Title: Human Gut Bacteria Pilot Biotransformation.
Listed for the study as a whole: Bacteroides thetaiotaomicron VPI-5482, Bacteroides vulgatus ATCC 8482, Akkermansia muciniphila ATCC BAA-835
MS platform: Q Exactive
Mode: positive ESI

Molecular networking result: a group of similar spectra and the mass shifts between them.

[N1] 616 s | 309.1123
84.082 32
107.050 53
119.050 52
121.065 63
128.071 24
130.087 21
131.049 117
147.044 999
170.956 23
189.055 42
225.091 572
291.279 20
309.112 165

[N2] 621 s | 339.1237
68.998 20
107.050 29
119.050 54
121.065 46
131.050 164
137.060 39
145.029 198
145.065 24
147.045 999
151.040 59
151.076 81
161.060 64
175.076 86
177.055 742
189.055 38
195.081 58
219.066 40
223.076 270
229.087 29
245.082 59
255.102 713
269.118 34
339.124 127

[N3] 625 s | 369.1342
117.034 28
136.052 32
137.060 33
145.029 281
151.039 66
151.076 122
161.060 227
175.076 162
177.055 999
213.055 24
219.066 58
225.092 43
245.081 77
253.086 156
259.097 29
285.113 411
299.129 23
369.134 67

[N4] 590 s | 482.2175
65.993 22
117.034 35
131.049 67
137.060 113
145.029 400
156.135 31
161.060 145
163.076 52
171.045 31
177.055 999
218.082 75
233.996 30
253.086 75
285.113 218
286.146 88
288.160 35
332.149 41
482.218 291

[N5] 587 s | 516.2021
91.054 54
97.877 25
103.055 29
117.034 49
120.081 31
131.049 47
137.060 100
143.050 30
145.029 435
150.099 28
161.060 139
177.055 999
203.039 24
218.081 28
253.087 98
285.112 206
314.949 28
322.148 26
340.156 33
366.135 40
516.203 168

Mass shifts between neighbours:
N2 to N3: +30.010, +CH2O
N3 to N5: +147.068, +C9H9NO
N3 to N4: +113.083, +C6H11NO
N1 to N2: +30.011, +CH2O

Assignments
N3: Putatively curcumin (C21H20O6, [M+H]+): COc1cc(C=CC(=O)CC(=O)C=Cc2ccc(O)c(OC)c2)ccc1O Could also be COc1ccc(C=CC(=O)CC(=O)C=Cc2cccc(O)c2OC)cc1O.
N2: Level 2: Demethoxycurcumin | C20H18O5 | [M+H]+ | COc1cc(C=CC(=O)CC(=O)C=Cc2ccc(O)cc2)ccc1O
N5: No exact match. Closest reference: a known compound, COc1ccc(C=CC(=O)CC(=O)C=Cc2cccc(O)c2OC)cc1O ([M+H]+ 369.1333), shifted by +147.0684 (+C9H9NO). Likely C30H29NO7, observed as [M+H]+. The scaffold is a hypothesis.
N4: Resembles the [M+H]+ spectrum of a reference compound (COc1ccc(C=CC(=O)CC(=O)C=Cc2cccc(O)c2OC)cc1O, m/z 369.1333); the precursor differs by +C6H11NO. Likely C27H31NO7, observed as [M+H]+. The scaffold is a hypothesis.
N1: Level 2: Bisdemethoxycurcumin | C19H16O4 | [M+H]+ | O=C(C=Cc1ccc(O)cc1)CC(=O)C=Cc1ccc(O)cc1 Alternative with the same formula: 5-hydroxy-1,7-bis(4-hydroxyphenyl)hepta-1,4,6-trien-3-one (O=C(C=Cc1ccc(O)cc1)C=C(O)C=Cc1ccc(O)cc1).
